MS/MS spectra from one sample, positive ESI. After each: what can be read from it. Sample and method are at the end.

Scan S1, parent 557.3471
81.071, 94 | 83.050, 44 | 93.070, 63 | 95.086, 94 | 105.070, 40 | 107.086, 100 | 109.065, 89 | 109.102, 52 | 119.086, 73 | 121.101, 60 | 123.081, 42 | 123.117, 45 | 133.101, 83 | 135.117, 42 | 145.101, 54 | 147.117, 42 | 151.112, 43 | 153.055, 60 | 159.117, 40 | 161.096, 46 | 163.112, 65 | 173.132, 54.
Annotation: Level 3: related to the [M+H]+ ion of 11-Keto-beta-boswellic acid, CC1CCC2(C)CCC3(C)C(=CC(=O)C4C5(C)CCC(O)C(C)(C(=O)O)C5CCC43C)C2C1C, with +C3H2O3 (+86.0004 Da). Ion C33H49O7+, neutral C33H48O7. The scaffold is a hypothesis. RT 13.9 min.
Annotated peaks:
  81.071: C6H9+
  93.070: C7H9+
  95.086: C7H11+
  105.070: C8H9+
  107.086: C8H11+
  109.065: C7H9O+
  109.102: C8H13+
  119.086: C9H11+
  121.101: C9H13+
  123.081: C8H11O+
  123.117: C9H15+
  133.101: C10H13+
  135.117: C10H15+
  145.101: C11H13+
  147.117: C11H15+
  151.112: C10H15O+
  153.055: C8H9O3+
  159.117: C12H15+
  161.096: C11H13O+
  163.112: C11H15O+
  173.132: C13H17+

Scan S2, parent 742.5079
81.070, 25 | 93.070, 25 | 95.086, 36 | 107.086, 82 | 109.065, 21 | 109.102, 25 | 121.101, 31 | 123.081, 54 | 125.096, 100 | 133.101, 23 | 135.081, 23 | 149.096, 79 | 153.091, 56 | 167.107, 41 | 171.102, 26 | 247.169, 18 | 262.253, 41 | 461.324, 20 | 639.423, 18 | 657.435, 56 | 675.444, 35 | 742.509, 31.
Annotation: The ion is C40H72NO11+. Estimated probability 1.00. RT 14.2 min.
Annotated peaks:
  81.070: C6H9+
  93.070: C7H9+
  95.086: C7H11+
  107.086: C8H11+
  109.065: C7H9O+
  109.102: C8H13+
  121.101: C9H13+
  123.081: C8H11O+
  125.096: C8H13O+
  133.101: C10H13+
  135.081: C9H11O+
  149.096: C10H13O+
  153.091: C9H13O2+
  167.107: C10H15O2+
  171.102: C9H15O3+
  247.169: C16H23O2+
  262.253: C18H32N+
  742.509: precursor

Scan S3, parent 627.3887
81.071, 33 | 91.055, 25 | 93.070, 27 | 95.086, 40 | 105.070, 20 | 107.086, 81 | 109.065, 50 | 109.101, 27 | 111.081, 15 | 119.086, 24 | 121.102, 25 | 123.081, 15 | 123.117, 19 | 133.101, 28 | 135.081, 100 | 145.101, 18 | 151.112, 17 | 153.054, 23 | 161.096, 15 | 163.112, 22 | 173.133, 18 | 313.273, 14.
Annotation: Formula C37H54O8 ([M+H]+), rings plus double bonds: 11. No structure assigned. RT 14.3 min.
Annotated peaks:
  81.071: C6H9+
  91.055: C7H7+
  93.070: C7H9+
  95.086: C7H11+
  105.070: C8H9+
  107.086: C8H11+
  109.065: C7H9O+
  109.101: C8H13+
  111.081: C7H11O+
  119.086: C9H11+
  121.102: C9H13+
  123.081: C8H11O+
  123.117: C9H15+
  133.101: C10H13+
  135.081: C9H11O+
  145.101: C11H13+
  151.112: C10H15O+
  153.054: C8H9O3+
  161.096: C11H13O+
  163.112: C11H15O+
  173.133: C13H17+

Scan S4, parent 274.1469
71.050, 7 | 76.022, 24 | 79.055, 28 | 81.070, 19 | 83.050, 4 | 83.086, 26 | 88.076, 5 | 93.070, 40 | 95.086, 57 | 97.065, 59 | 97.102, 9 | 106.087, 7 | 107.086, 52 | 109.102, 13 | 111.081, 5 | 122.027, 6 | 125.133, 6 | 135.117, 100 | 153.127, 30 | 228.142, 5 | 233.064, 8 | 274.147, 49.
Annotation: Ion C13H24NO3S+, likely [M+H]+ of C13H23NO3S; structure open. Estimated probability 0.75. RT 14.3 min.
Annotated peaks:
  71.050: C4H7O+
  76.022: C2H6NS+
  79.055: C6H7+
  81.070: C6H9+
  83.086: C6H11+
  88.076: C4H10NO+
  93.070: C7H9+
  95.086: C7H11+
  97.065: C6H9O+
  97.102: C7H13+
  106.087: C4H12NO2+
  107.086: C8H11+
  109.102: C8H13+
  111.081: C7H11O+
  122.027: C3H8NO2S+
  125.133: C9H17+
  135.117: C10H15+
  153.127: C10H17O+
  228.142: C12H22NOS+ loss of CH2O2
  274.147: precursor
Ranked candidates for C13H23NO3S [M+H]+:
  CC1(O)CC2C(CC1SCC(N)C(=O)O)C2(C)C, p=0.06
  CC1CCC(C(C)(C)SCC(N)C(=O)O)C(=O)C1, p=0.05
  something else, p=0.89

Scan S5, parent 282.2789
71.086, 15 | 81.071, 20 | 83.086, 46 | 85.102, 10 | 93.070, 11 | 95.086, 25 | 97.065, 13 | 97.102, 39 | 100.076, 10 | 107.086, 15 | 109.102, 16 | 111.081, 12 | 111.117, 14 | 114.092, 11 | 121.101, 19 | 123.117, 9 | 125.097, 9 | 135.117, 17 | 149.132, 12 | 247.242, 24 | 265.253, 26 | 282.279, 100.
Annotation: The ion is C18H36NO+. Class: Fatty Acyls. Estimated probability 1.00. RT 14.5 min.
Annotated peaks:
  71.086: C5H11+
  81.071: C6H9+
  83.086: C6H11+
  85.102: C6H13+
  93.070: C7H9+
  95.086: C7H11+
  97.065: C6H9O+
  97.102: C7H13+
  100.076: C5H10NO+
  107.086: C8H11+
  109.102: C8H13+
  111.081: C7H11O+
  111.117: C8H15+
  114.092: C6H12NO+
  121.101: C9H13+
  123.117: C9H15+
  125.097: C8H13O+
  135.117: C10H15+
  149.132: C11H17+
  247.242: C18H31+ loss of H2O + NH3
  265.253: C18H33O+ loss of NH3
  282.279: precursor

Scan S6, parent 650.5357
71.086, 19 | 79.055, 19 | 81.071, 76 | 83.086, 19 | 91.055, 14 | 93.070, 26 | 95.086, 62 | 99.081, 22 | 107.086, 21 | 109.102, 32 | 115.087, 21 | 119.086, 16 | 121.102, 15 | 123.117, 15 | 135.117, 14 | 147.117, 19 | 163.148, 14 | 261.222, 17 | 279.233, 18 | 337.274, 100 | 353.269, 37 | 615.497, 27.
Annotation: Ion C39H72NO6+, likely [M+NH4]+ of C39H68O6; structure open. Estimated probability 0.95. RT 14.6 min.
Annotated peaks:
  71.086: C5H11+
  79.055: C6H7+
  81.071: C6H9+
  83.086: C6H11+
  91.055: C7H7+
  93.070: C7H9+
  95.086: C7H11+
  99.081: C6H11O+
  107.086: C8H11+
  109.102: C8H13+
  119.086: C9H11+
  121.102: C9H13+
  123.117: C9H15+
  135.117: C10H15+
  147.117: C11H15+
  163.148: C12H19+
  261.222: C18H29O+
  279.233: C18H31O2+
  337.274: C21H37O3+
  353.269: C21H37O4+

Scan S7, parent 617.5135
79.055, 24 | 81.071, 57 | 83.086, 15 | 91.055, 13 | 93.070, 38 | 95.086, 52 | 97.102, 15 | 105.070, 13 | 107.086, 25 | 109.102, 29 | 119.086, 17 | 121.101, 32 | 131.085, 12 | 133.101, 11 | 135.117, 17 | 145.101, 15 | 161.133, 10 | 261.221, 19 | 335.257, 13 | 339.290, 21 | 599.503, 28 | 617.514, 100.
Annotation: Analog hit: DG 36:6 | [M+H]+ | delta +4.0313 | +H4. Likely C39H68O5, observed as [M+H]+. Likely change: four more hydrogens. The scaffold is a hypothesis. RT 14.6 min.
Annotated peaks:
  79.055: C6H7+
  81.071: C6H9+
  83.086: C6H11+
  91.055: C7H7+
  93.070: C7H9+
  95.086: C7H11+
  97.102: C7H13+
  105.070: C8H9+
  107.086: C8H11+
  109.102: C8H13+
  119.086: C9H11+
  121.101: C9H13+
  131.085: C10H11+
  133.101: C10H13+
  135.117: C10H15+
  145.101: C11H13+
  161.133: C12H17+
  261.221: C18H29O+
  339.290: C21H39O3+
  617.514: precursor

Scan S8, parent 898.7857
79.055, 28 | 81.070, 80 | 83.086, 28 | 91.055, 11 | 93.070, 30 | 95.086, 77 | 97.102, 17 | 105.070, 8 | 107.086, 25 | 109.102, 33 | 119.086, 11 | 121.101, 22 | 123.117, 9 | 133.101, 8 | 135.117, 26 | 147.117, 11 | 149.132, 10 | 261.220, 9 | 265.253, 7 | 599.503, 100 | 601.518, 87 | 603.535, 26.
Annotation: [M+NH4]+ of TG 54:5, C57H100O6 (rule-based lipid annotation). RT 14.8 min.
Annotated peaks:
  79.055: C6H7+
  81.070: C6H9+
  83.086: C6H11+
  91.055: C7H7+
  93.070: C7H9+
  95.086: C7H11+
  97.102: C7H13+
  105.070: C8H9+
  107.086: C8H11+
  109.102: C8H13+
  119.086: C9H11+
  121.101: C9H13+
  123.117: C9H15+
  133.101: C10H13+
  135.117: C10H15+
  147.117: C11H15+
  149.132: C11H17+
  265.253: C18H33O+
  599.503: C39H67O4+
  603.535: C39H71O4+

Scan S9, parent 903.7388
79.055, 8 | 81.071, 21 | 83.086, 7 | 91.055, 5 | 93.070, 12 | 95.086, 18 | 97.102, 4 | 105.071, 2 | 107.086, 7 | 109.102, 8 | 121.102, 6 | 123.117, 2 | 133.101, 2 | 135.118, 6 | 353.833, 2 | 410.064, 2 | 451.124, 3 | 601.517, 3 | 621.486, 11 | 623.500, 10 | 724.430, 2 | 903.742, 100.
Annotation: Ion C57H100NaO6+, likely [M+Na]+ of C57H100O6; structure open. Estimated probability 0.95. RT 14.9 min.
Annotated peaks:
  79.055: C6H7+
  81.071: C6H9+
  83.086: C6H11+
  91.055: C7H7+
  93.070: C7H9+
  95.086: C7H11+
  97.102: C7H13+
  105.071: C8H9+
  107.086: C8H11+
  109.102: C8H13+
  121.102: C9H13+
  123.117: C9H15+
  133.101: C10H13+
  135.118: C10H15+
  601.517: C37H70NaO4+
  621.486: C39H66NaO4+
  623.500: C39H68NaO4+
  903.742: precursor

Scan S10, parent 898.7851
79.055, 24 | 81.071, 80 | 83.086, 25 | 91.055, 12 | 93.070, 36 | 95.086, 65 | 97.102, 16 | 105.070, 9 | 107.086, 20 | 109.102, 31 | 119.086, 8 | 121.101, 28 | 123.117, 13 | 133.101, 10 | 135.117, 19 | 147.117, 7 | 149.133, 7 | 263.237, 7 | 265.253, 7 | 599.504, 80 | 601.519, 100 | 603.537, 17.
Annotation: Lipid: TG 54:5 (C57H100O6, [M+NH4]+). Only the total of carbons and double bonds is known. RT 15.2 min.
Annotated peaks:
  79.055: C6H7+
  81.071: C6H9+
  83.086: C6H11+
  91.055: C7H7+
  93.070: C7H9+
  95.086: C7H11+
  97.102: C7H13+
  105.070: C8H9+
  107.086: C8H11+
  109.102: C8H13+
  119.086: C9H11+
  121.101: C9H13+
  123.117: C9H15+
  133.101: C10H13+
  135.117: C10H15+
  147.117: C11H15+
  149.133: C11H17+
  263.237: C18H31O+
  265.253: C18H33O+
  599.504: C39H67O4+
  601.519: C39H69O4+
  603.537: C39H71O4+

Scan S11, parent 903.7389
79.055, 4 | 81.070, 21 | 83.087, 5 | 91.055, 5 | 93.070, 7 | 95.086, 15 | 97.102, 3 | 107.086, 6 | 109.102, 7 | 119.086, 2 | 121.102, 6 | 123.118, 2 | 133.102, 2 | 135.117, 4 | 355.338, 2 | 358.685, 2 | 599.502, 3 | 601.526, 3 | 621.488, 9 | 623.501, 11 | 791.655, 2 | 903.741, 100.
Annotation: Ion C57H100NaO6+, likely [M+Na]+ of C57H100O6; structure open. Estimated probability 0.96. RT 15.4 min.
Annotated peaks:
  79.055: C6H7+
  81.070: C6H9+
  83.087: C6H11+
  91.055: C7H7+
  93.070: C7H9+
  95.086: C7H11+
  97.102: C7H13+
  107.086: C8H11+
  109.102: C8H13+
  119.086: C9H11+
  121.102: C9H13+
  123.118: C9H15+
  133.102: C10H13+
  135.117: C10H15+
  599.502: C37H68NaO4+
  623.501: C39H68NaO4+
  903.741: precursor

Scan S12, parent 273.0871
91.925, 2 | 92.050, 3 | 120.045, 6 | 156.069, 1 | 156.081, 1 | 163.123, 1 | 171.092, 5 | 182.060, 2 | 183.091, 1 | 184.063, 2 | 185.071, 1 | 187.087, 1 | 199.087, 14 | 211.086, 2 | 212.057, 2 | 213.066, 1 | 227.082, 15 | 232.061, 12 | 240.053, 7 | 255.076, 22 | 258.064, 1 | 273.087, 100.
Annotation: The ion is C14H13N2O4+. Estimated probability 1.00. RT 15.5 min.
Annotated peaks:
  92.050: C6H6N+
  120.045: C7H6NO+
  156.081: C11H10N+
  171.092: C11H11N2+
  182.060: C12H8NO+ loss of C2H5NO3
  183.091: C12H11N2+ loss of C2H2O4
  185.071: C11H9N2O+ loss of C3H4O3
  187.087: C11H11N2O+ loss of C3H2O3
  199.087: C12H11N2O+ loss of C2H2O3
  211.086: C13H11N2O+ loss of CH2O3
  213.066: C12H9N2O2+ loss of C2H4O2
  227.082: C13H11N2O2+ loss of CH2O2
  232.061: C12H10NO4+ loss of C2H3N
  240.053: C13H8N2O3+•
  255.076: C14H11N2O3+ loss of H2O
  273.087: precursor

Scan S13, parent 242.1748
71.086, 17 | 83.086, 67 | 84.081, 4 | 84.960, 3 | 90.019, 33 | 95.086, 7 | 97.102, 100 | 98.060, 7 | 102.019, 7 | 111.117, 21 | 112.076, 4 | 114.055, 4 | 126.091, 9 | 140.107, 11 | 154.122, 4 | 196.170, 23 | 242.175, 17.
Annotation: Ion C13H24NO3+, likely [M+H]+ of C13H23NO3; structure open. Estimated probability 0.86. RT 15.6 min.
Annotated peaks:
  71.086: C5H11+
  83.086: C6H11+
  90.019: C2H4NO3+
  95.086: C7H11+
  97.102: C7H13+
  98.060: C5H8NO+
  102.019: C3H4NO3+
  111.117: C8H15+
  112.076: C6H10NO+
  126.091: C7H12NO+
  140.107: C8H14NO+
  196.170: C12H22NO+ loss of CH2O2
  242.175: precursor
Ranked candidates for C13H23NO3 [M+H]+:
  C=CCCCCCCCCCNC(=O)C(=O)O (in silico), p=0.19
  something else, p=0.81

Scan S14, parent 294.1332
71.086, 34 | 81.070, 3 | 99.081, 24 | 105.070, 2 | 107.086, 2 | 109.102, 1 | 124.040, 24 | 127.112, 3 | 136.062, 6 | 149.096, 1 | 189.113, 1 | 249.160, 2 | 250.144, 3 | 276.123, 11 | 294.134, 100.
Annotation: The ion is C15H20NO5+. Estimated probability 0.99. RT 15.6 min.
Annotated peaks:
  71.086: C5H11+
  81.070: C6H9+
  99.081: C6H11O+
  105.070: C8H9+
  107.086: C8H11+
  109.102: C8H13+
  124.040: C6H6NO2+
  127.112: C8H15O+
  149.096: C10H13O+
  250.144: C14H20NO3+ loss of CO2
  276.123: C15H18NO4+ loss of H2O
  294.134: precursor

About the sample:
Mass spectrometer: Q Exactive
Extract: methanol
Run type: medium control
Project: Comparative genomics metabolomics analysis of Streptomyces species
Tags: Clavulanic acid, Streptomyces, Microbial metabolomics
